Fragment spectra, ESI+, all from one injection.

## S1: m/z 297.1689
**Top (above 60% of base peak)** 95.050 [C6H7O+] / 119.086 [C9H11+ loss of C7H14O5] / 159.117 [C12H15+ loss of C4H10O5] / 177.127 [C12H17O+ loss of C4H8O4]
**High (25-60%)** 91.055 [C7H7+] / 93.070 [C7H9+] / 95.086 [C7H11+] / 105.070 [C8H9+ loss of C8H16O5] / 107.086 [C8H11+ loss of C8H14O5] / 117.070 [C9H9+ loss of C7H16O5] / 131.086 [C10H11+ loss of C6H14O5] / 133.101 / 135.117 [C10H15+ loss of C6H10O5]
**Mid (5-25%)** 79.055 [C6H7+] / 81.070 [C6H9+] / 83.050 [C5H7O+] / 85.065 [C5H9O+] / 97.065 [C6H9O+] / 101.060 [C5H9O2+ loss of C11H16O3] / 111.044 [C6H7O2+ loss of C10H18O3] / 120.089 / 121.065 [C8H9O+ loss of C8H16O4] / 121.101 [C9H13+ loss of C7H12O5] / 135.080 [C9H11O+ loss of C7H14O4] / 160.120 / 161.132 [C12H17+ loss of C4H8O5] / 178.131 / 186.222
Annotation: Precursor ion composition C16H25O5+; no structure assigned. Retention time: 4.2 min.

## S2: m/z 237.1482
**Top (above 60% of base peak)** 177.127 [C12H17O+ loss of C2H4O2]
**Mid (5-25%)** 79.055 [C6H7+ loss of C8H14O3] / 81.070 [C6H9+ loss of C8H12O3] / 91.055 [C7H7+ loss of C7H14O3] / 93.070 [C7H9+ loss of C7H12O3] / 95.050 [C6H7O+ loss of C8H14O2] / 95.086 [C7H11+ loss of C7H10O3] / 98.985 / 105.070 [C8H9+ loss of C6H12O3] / 107.086 [C8H11+ loss of C6H10O3] / 117.070 [C9H9+ loss of C5H12O3] / 119.086 [C9H11+ loss of C5H10O3] / 121.065 [C8H9O+ loss of C6H12O2] / 121.101 [C9H13+ loss of C5H8O3] / 131.085 [C10H11+ loss of C4H10O3] / 133.101 / 135.080 [C9H11O+ loss of C5H10O2] / 135.117 [C10H15+ loss of C4H6O3] / 159.117 [C12H15+ loss of C2H6O3] / 178.131 / 237.148 [C14H21O3+ (precursor)]
**Low (below 5%)** 89.060 / 109.065 / 123.080 / 136.120 / 144.093 / 149.096 / 160.120
Annotation: Ion formula C14H21O3+; adduct and structure open. Retention time: 4.2 min.

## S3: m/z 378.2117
**Top (above 60% of base peak)** 121.101 [C9H13+]
**High (25-60%)** 79.055 [C6H7+] / 93.070 [C7H9+] / 319.151
**Mid (5-25%)** 122.105 / 177.127 [C12H17O+] / 237.148 [C14H21O3+ loss of C3H11NO5] / 301.164 [C15H25O6+ loss of C2H7NO2]
**Low (below 5%)** 80.058 / 94.074 / 135.117 [C10H15+] / 139.112 / 159.117 / 181.122 / 241.143 [C13H21O4+ loss of C4H11NO4] / 259.130 / 302.168 / 320.154
Annotation: Likely formula C17H28O8 ([M+NH4]+, ion C17H32NO8+). Class: Carboxylic acids and derivatives. Retention time: 4.3 min.
Possible structures for C17H28O8 [M+NH4]+ (probability): 4,6,8-triacetyloxynonan-2-yl acetate, CC(=O)OC(C)CC(CC(CC(C)OC(C)=O)OC(C)=O)OC(C)=O 21%; [5-acetyloxy-3,3-bis(2-acetyloxyethyl)pentyl] acetate, CC(=O)OCCC(CCOC(C)=O)(CCOC(C)=O)CCOC(C)=O 14%; [(2R,3R,4R,5S)-3,4,5-triacetyloxynonan-2-yl] acetate, CCCCC(OC(C)=O)C(OC(C)=O)C(OC(C)=O)C(C)OC(C)=O 6%; none of these 59%

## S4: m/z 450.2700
**Top (above 60% of base peak)** 93.070 [C7H9+] / 105.070 [C8H9+] / 111.081 [C7H11O+] / 119.086 [C9H11+] / 133.101 / 171.102 [C9H15O3+] / 175.148 [C13H19+] / 193.159 [C13H21O+] / 253.180 [C15H25O3+ loss of C6H15NO6]
**High (25-60%)** 79.055 [C6H7+] / 81.070 [C6H9+] / 83.050 [C5H7O+] / 91.055 [C7H7+] / 95.086 [C7H11+] / 107.086 [C8H11+] / 109.102 [C8H13+] / 121.101 [C9H13+] / 147.117 [C11H15+] / 149.132 [C11H17+] / 313.200 [C17H29O5+ loss of C4H11NO4] / 391.170
**Mid (5-25%)** 83.086 [C6H11+] / 89.060 [C4H9O2+] / 97.065 [C6H9O+] / 98.985 / 113.060 [C6H9O2+] / 135.117 [C10H15+] / 193.122 [C12H17O2+]
Annotation: Likely formula C21H36O9 ([M+NH4]+, ion C21H40NO9+). Retention time: 4.3 min.

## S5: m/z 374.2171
**Top (above 60% of base peak)** 161.132 [C12H17+] / 237.148 [C14H21O3+ loss of C4H11NO4]
**High (25-60%)** 121.101 [C9H13+] / 177.127 [C12H17O+ loss of C6H15NO6] / 239.164 [C14H23O3+ loss of C4H9NO4]
**Mid (5-25%)** 79.055 [C6H7+] / 81.070 [C6H9+] / 93.070 [C7H9+] / 95.086 [C7H11+] / 105.070 [C8H9+] / 107.086 [C8H11+] / 109.101 [C8H13+] / 119.086 [C9H11+] / 123.081 [C8H11O+] / 125.096 [C8H13O+] / 133.101 / 135.117 [C10H15+] / 159.117 [C12H15+] / 178.131 / 179.143 [C12H19O+ loss of C6H13NO6] / 183.102 [C10H15O3+ loss of C8H17NO4] / 238.152 / 299.185 [C16H27O5+ loss of C2H5NO2]
**Low (below 5%)** 91.055 / 97.065 / 121.065 / 131.086 [C10H11+] / 137.132 [C10H17+]
Annotation: Likely formula C18H28O7 ([M+NH4]+, ion C18H32NO7+). Retention time: 4.3 min.

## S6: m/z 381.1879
**Top (above 60% of base peak)** 321.167 [C16H26NaO5+ loss of C2H4O2] / 381.188 [C18H30NaO7+ (precursor)]
**High (25-60%)** 121.101 [C9H13+] / 161.132 [C12H17+]
**Mid (5-25%)** 79.055 [C6H7+] / 93.070 [C7H9+] / 105.070 [C8H9+] / 119.086 [C9H11+] / 133.101 / 179.143 [C12H19O+] / 201.125 [C12H18NaO+ loss of C6H12O6] / 261.146 [C14H22NaO3+ loss of C4H8O4] / 322.170 / 323.146 [C15H24NaO6+ loss of C3H6O]
**Low (below 5%)** 81.070 [C6H9+] / 91.055 / 95.086 / 97.065 / 107.086 / 109.101 [C8H13+] / 122.105 / 123.081 / 135.117 [C10H15+] / 162.136 / 239.164 [C14H23O3+ loss of C4H7NaO4] / 262.149 / 263.125 [C13H20NaO4+ loss of C5H10O3] / 323.178
Annotation: Likely formula C18H30O7 ([M+Na]+, ion C18H30NaO7+). Retention time: 4.3 min.

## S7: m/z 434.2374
**Top (above 60% of base peak)** 177.127 [C12H17O+] / 237.148 [C14H21O3+ loss of C6H15NO6]
**High (25-60%)** 159.117 [C12H15+] / 297.169 [C16H25O5+ loss of C4H11NO4]
**Mid (5-25%)** 79.055 [C6H7+] / 81.070 [C6H9+] / 83.050 [C5H7O+] / 91.055 [C7H7+] / 93.070 [C7H9+] / 95.050 [C6H7O+] / 95.086 [C7H11+] / 105.070 [C8H9+] / 107.086 [C8H11+] / 117.070 [C9H9+] / 119.086 [C9H11+] / 121.065 [C8H9O+] / 131.086 [C10H11+] / 133.101 / 135.117 [C10H15+] / 160.120 / 178.131 / 195.138 [C12H19O2+] / 238.152 / 298.173
**Low (below 5%)** 121.101 [C9H13+] / 135.081 [C9H11O+] / 149.132 [C11H17+] / 255.159 [C14H23O4+ loss of C6H13NO5]
Annotation: Likely formula C20H32O9 ([M+NH4]+, ion C20H36NO9+). Retention time: 4.3 min.

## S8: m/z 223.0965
**Top (above 60% of base peak)** 149.023 [C8H5O3+ loss of C4H10O]
**High (25-60%)** 177.054 [C10H9O3+ loss of C2H6O]
**Mid (5-25%)** 150.027 / 195.114
**Low (below 5%)** 178.058
Annotation: [M+H]+ of C12H14O4: Diethyl phthalate, CCOC(=O)c1ccccc1C(=O)OCC. Class: Benzene and substituted derivatives. Retention time: 4.4 min.
Possible structures for C12H14O4 [M+H]+ (probability): Diethyl phthalate, CCOC(=O)c1ccccc1C(=O)OCC 91%; none of these 9%

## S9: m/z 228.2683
**Top (above 60% of base peak)** 228.268 [C15H34N+ (precursor)]
**Mid (5-25%)** 116.144 [C7H18N+ loss of C8H16]
**Low (below 5%)** 81.070 / 95.086 / 109.101 / 117.147 / 123.080
Annotation: Ion formula C15H34N+; adduct and structure open. Retention time: 4.4 min.

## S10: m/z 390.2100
**Top (above 60% of base peak)** 149.023 [C8H5O3+] / 151.112 [C10H15O+]
**High (25-60%)** 133.101 / 135.117 [C10H15+] / 193.122 [C12H17O2+ loss of C6H15NO6] / 211.133 [C12H19O3+ loss of C6H13NO5]
**Mid (5-25%)** 81.070 [C6H9+] / 83.050 [C5H7O+] / 85.065 [C5H9O+] / 91.055 [C7H7+] / 93.070 [C7H9+] / 95.086 [C7H11+] / 105.070 [C8H9+] / 107.086 [C8H11+] / 109.101 [C8H13+] / 121.101 [C9H13+] / 129.055 [C6H9O3+] / 134.104 / 152.115 / 167.034 [C8H7O4+] / 175.112 [C12H15O+] / 177.127 [C12H17O+] / 195.138 [C12H19O2+ loss of C6H13NO6] / 195.174 [C13H23O+ loss of C5H9NO7] / 212.136 / 253.143 [C14H21O4+ loss of C4H11NO4] / 255.159 [C14H23O4+ loss of C4H9NO4] / 313.164 [C16H25O6+ loss of C2H7NO2]
Annotation: Likely formula C18H28O8 ([M+NH4]+, ion C18H32NO8+). Class: Carboxylic acids and derivatives. Retention time: 4.4 min.

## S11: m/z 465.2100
**Top (above 60% of base peak)** 405.188 [C20H30NaO7+ loss of C2H4O2] / 465.208 [C22H34NaO9+ (precursor)]
**High (25-60%)** 119.086 [C9H11+] / 147.117 [C11H15+] / 407.203 [C20H32NaO7+ loss of C2H2O2]
**Mid (5-25%)** 79.055 [C6H7+] / 81.070 [C6H9+] / 91.055 [C7H7+] / 93.070 [C7H9+] / 95.086 [C7H11+] / 105.070 [C8H9+] / 107.086 [C8H11+] / 131.086 [C10H11+] / 133.101 / 145.101 [C11H13+] / 148.120 / 185.132 [C14H17+] / 187.148 [C14H19+] / 203.143 [C14H19O+] / 225.125 [C14H18NaO+] / 285.145 / 287.162 [C16H24NaO3+ loss of C6H10O6] / 345.167 [C18H26NaO5+ loss of C4H8O4] / 346.170 / 347.182 [C18H28NaO5+ loss of C4H6O4] / 406.191
**Low (below 5%)** 89.060 [C4H9O2+] / 117.070 [C9H9+]
Annotation: Likely formula C22H34O9 ([M+Na]+, ion C22H34NaO9+). Retention time: 4.4 min.

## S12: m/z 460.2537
**Top (above 60% of base peak)** 145.101 [C11H13+] / 203.143 [C14H19O+]
**High (25-60%)** 95.050 [C6H7O+] / 119.086 [C9H11+] / 147.117 [C11H15+] / 187.148 [C14H19+]
**Mid (5-25%)** 81.070 [C6H9+] / 91.055 [C7H7+] / 93.070 [C7H9+] / 95.086 [C7H11+] / 105.070 [C8H9+] / 107.086 [C8H11+] / 117.070 [C9H9+] / 123.081 [C8H11O+] / 131.086 [C10H11+] / 133.101 / 143.086 [C11H11+] / 146.104 / 147.080 [C10H11O+] / 159.117 [C12H15+] / 161.132 [C12H17+] / 185.132 [C14H17+] / 204.146 / 205.159 [C14H21O+] / 263.164 [C16H23O3+ loss of C6H15NO6] / 265.179 [C16H25O3+ loss of C6H13NO6] / 323.185 [C18H27O5+ loss of C4H11NO4] / 325.201 [C18H29O5+ loss of C4H9NO4]
Annotation: Likely formula C22H34O9 ([M+NH4]+, ion C22H38NO9+). Retention time: 4.5 min.

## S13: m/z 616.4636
**Top (above 60% of base peak)** 117.091 [C6H13O2+]
**High (25-60%)** 175.133 [C9H19O3+]
**Mid (5-25%)** 89.060 [C4H9O2+] / 115.076 [C6H11O2+] / 118.094 / 233.175 [C12H25O4+]
**Low (below 5%)** 79.055 / 81.034 / 83.050 / 87.045 / 97.065 / 99.081 [C6H11O+] / 101.096 / 133.086 / 176.136 / 234.178 / 291.216 / 447.346
Annotation: PPG (10), CC(O)COC(C)COC(C)COC(C)COC(C)COC(C)COC(C)COC(C)COC(C)COC(C)CO or a close isomer (C30H62O11, [M+NH4]+). Retention time: 4.5 min.
Possible structures for C30H62O11 [M+NH4]+ (probability): PPG (10), CC(O)COC(C)COC(C)COC(C)COC(C)COC(C)COC(C)COC(C)COC(C)COC(C)CO 47%; CC(O)COC(C)COC(C)COC(C)COC(C)COCC(C)OCC(C)OCC(C)OCC(C)OCC(C)O 10%; none of these 43%

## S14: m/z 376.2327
**Top (above 60% of base peak)** 121.101 [C9H13+] / 161.132 [C12H17+] / 179.143 [C12H19O+ loss of C6H15NO6] / 239.164 [C14H23O3+ loss of C4H11NO4]
**High (25-60%)** 81.070 [C6H9+] / 93.070 [C7H9+] / 95.086 [C7H11+]
**Mid (5-25%)** 79.055 [C6H7+] / 85.065 [C5H9O+] / 97.065 [C6H9O+] / 99.081 [C6H11O+] / 105.070 [C8H9+] / 107.086 [C8H11+] / 109.101 [C8H13+] / 119.086 [C9H11+] / 122.105 / 123.081 [C8H11O+] / 133.101 / 135.117 [C10H15+] / 137.096 [C9H13O+] / 137.132 [C10H17+] / 139.112 [C9H15O+] / 162.136 / 180.146 / 197.154 [C12H21O2+ loss of C6H13NO5] / 240.167 / 299.185 [C16H27O5+ loss of C2H7NO2]
**Low (below 5%)** 91.055 [C7H7+]
Annotation: Likely formula C18H30O7 ([M+NH4]+, ion C18H34NO7+). Retention time: 4.5 min.

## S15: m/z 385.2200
**Top (above 60% of base peak)** 147.117 [C11H15+]
**High (25-60%)** 91.055 [C7H7+] / 105.070 [C8H9+] / 119.086 [C9H11+]
**Mid (5-25%)** 79.055 [C6H7+] / 81.034 [C5H5O+] / 81.070 [C6H9+] / 85.066 / 93.070 [C7H9+] / 95.050 [C6H7O+] / 95.086 [C7H11+] / 107.087 / 117.070 [C9H9+] / 121.101 [C9H13+] / 131.086 [C10H11+] / 133.101 / 145.101 [C11H13+] / 146.107 / 159.119 / 161.132 [C12H17+] / 187.148 [C14H19+ loss of C6H14O7] / 189.127 [C13H17O+ loss of C7H16O6] / 205.159 [C14H21O+ loss of C6H12O6] / 324.326
**Low (below 5%)** 97.066 / 123.081 [C8H11O+] / 148.120 / 265.179 [C16H25O3+ loss of C4H8O4]
Annotation: Likely formula C20H32O7 ([M+H]+, ion C20H33O7+). Retention time: 4.5 min.

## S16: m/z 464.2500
**Top (above 60% of base peak)** 147.117 [C11H15+]
**High (25-60%)** 105.070 [C8H9+]
**Mid (5-25%)** 91.055 [C7H7+] / 119.086 [C9H11+] / 148.120
**Low (below 5%)** 79.055 / 81.070 [C6H9+] / 93.070 / 106.073 / 120.089 / 207.138 / 387.201 / 405.188
Annotation: Likely formula C21H34O10 ([M+NH4]+, ion C21H38NO10+). Retention time: 4.5 min.

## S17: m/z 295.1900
**Top (above 60% of base peak)** 133.065 [C9H9O+ loss of C8H18O3]
**Mid (5-25%)** 137.060 [C8H9O2+ loss of C9H18O2] / 221.117 [C13H17O3+ loss of C4H10O] / 239.128 [C13H19O4+ loss of C4H8] / 277.180 [C17H25O3+ loss of H2O]
**Low (below 5%)** 81.070 / 83.050 / 93.070 / 95.086 / 105.070 / 107.086 / 109.101 / 119.086 / 121.103 / 123.081 / 133.103 / 135.117 / 149.096 / 151.075 / 161.096 / 175.112 / 177.130 / 179.107 / 188.073 / 193.123 / 249.185 [C16H25O2+ loss of CH2O2] / 278.183 / 279.122
Annotation: Ion formula C17H27O4+; adduct and structure open. Retention time: 4.5 min.

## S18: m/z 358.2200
**Top (above 60% of base peak)** 221.117 / 239.127 [C13H19O4+ loss of C5H13NO2] / 277.180 [C17H25O3+ loss of CH7NO3] / 295.190 [C17H27O4+ loss of CH5NO2]
**High (25-60%)** 95.086 [C7H11+] / 121.101 [C9H13+] / 137.060 [C8H9O2+] / 249.185 [C16H25O2+ loss of C2H7NO4] / 267.195 [C16H27O3+ loss of C2H5NO3]
**Mid (5-25%)** 81.070 [C6H9+] / 93.070 [C7H9+] / 105.070 [C8H9+] / 107.087 / 109.066 / 109.102 [C8H13+] / 119.086 [C9H11+] / 123.081 [C8H11O+] / 133.103 / 149.096 [C10H13O+] / 161.135 / 165.130 / 179.107 [C11H15O2+ loss of C7H17NO4] / 179.145 / 193.122 [C12H17O2+ loss of C6H15NO4] / 223.173 / 240.131 / 278.183 / 296.193
Annotation: Likely formula C18H28O6 ([M+NH4]+, ion C18H32NO6+). Retention time: 4.5 min.

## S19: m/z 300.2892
**Top (above 60% of base peak)** 300.289 [C18H38NO2+ (precursor)]
**Mid (5-25%)** 81.070 [C6H9+] / 83.086 [C6H11+] / 85.102 [C6H13+] / 93.070 [C7H9+] / 95.086 [C7H11+] / 97.065 [C6H9O+] / 97.102 [C7H13+] / 107.086 [C8H11+ loss of C10H27NO2] / 109.101 [C8H13+ loss of C10H25NO2] / 121.101 [C9H13+ loss of C9H25NO2] / 125.096 [C8H13O+ loss of C10H25NO] / 135.117 [C10H15+ loss of C8H23NO2] / 139.112 [C9H15O+ loss of C9H23NO] / 149.134 / 153.127 [C10H17O+ loss of C8H21NO] / 163.148 [C12H19+ loss of C6H19NO2] / 240.232 [C15H30NO+ loss of C3H8O] / 247.242 [C18H31+ loss of 2 H2O + NH3] / 265.252 [C18H33O+ loss of H2O + NH3] / 270.242 [C16H32NO2+ loss of C2H6]
**Low (below 5%)** 111.081 [C7H11O+ loss of C11H27NO] / 111.117 [C8H15+ loss of C10H23NO2] / 123.117 [C9H15+ loss of C9H23NO2] / 167.143 / 177.164 / 181.159 / 191.179
Annotation: Ion formula C18H38NO2+; adduct and structure open. Retention time: 4.5 min.

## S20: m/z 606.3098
**Top (above 60% of base peak)** 171.117 [C13H15+] / 229.159 [C16H21O+]
**High (25-60%)** 89.060 [C4H9O2+] / 91.055 [C7H7+] / 95.050 [C6H7O+] / 117.070 [C9H9+] / 129.070 [C10H9+] / 131.086 [C10H11+] / 133.086 / 143.086 [C11H11+] / 145.101 [C11H13+] / 169.101 [C13H13+] / 211.148 [C16H19+] / 289.180 [C18H25O3+] / 349.201 [C20H29O5+]
**Mid (5-25%)** 79.056 / 81.070 [C6H9+] / 87.045 [C4H7O2+] / 93.070 [C7H9+] / 95.087 / 97.065 [C6H9O+] / 105.070 [C8H9+] / 119.087 / 155.086 [C12H11+] / 159.117 [C12H15+] / 185.132 [C14H17+] / 187.148 [C14H19+] / 409.221 [C22H33O7+ loss of C6H15NO6]
Annotation: Likely formula C28H44O13 ([M+NH4]+, ion C28H48NO13+). Retention time: 4.5 min.

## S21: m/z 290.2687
**Top (above 60% of base peak)** 290.269 [C16H36NO3+ (precursor)]
**High (25-60%)** 242.248 [C15H32NO+ loss of CH4O2]
**Mid (5-25%)** 88.076 [C4H10NO+] / 122.081 [C4H12NO3+ loss of C12H24] / 243.251
**Low (below 5%)** 85.102 / 86.061 / 118.086 [C5H12NO2+ loss of C11H24O] / 272.258 [C16H34NO2+ loss of H2O]
Annotation: Ion formula C16H36NO3+; adduct and structure open. Retention time: 4.5 min.

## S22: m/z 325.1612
**Top (above 60% of base peak)** 325.162 [C15H26NaO6+ (precursor)]
**High (25-60%)** 81.070 [C6H9+] / 123.117 [C9H15+] / 265.141 [C13H22NaO4+ loss of C2H4O2]
**Mid (5-25%)** 98.985 / 105.070 [C8H9+] / 119.086 [C9H11+] / 147.117 [C11H15+ loss of C4H11NaO6] / 205.120 [C11H18NaO2+ loss of C4H8O4] / 266.144
**Low (below 5%)** 79.055 [C6H7+] / 82.074 / 85.065 [C5H9O+] / 91.055 [C7H7+] / 93.070 [C7H9+] / 95.086 [C7H11+] / 107.086 [C8H11+] / 121.101 [C9H13+] / 124.120 / 131.086 [C10H11+ loss of C5H15NaO6] / 133.101 / 141.127 [C9H17O+ loss of C6H9NaO5] / 145.101 [C11H13+ loss of C4H13NaO6] / 174.992 / 183.138 [C11H19O2+ loss of C4H7NaO4] / 187.148 [C14H19+ loss of CH7NaO6] / 205.158 [C14H21O+ loss of CH5NaO5] / 243.159 [C13H23O4+ loss of C2H3NaO2]
Annotation: Likely formula C15H26O6 ([M+Na]+, ion C15H26NaO6+). Retention time: 4.6 min.
Possible structures for C15H26O6 [M+Na]+ (probability): (3,6-diacetyloxy-2,4-dimethylheptyl) acetate, CC(=O)OCC(C)C(OC(C)=O)C(C)CC(C)OC(C)=O 5%; [(3R,4S,6R)-4,6-diacetyloxy-7-methyloctan-3-yl] acetate, CCC(OC(C)=O)C(CC(OC(C)=O)C(C)C)OC(C)=O 4%; CCCCCC(OC(C)=O)C(CCOC(C)=O)OC(C)=O (in silico) 3%; none of these 88%

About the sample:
Organism: Homo sapiens
MS platform: Q Exactive
Preparation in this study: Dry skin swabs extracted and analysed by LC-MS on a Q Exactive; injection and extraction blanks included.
This injection: time: 4 days since placement; clinical group: pre rupture; material: skin swab, left hip (dry swab)
Study: Swabs from Forensics Body Decomposition Project
Accession: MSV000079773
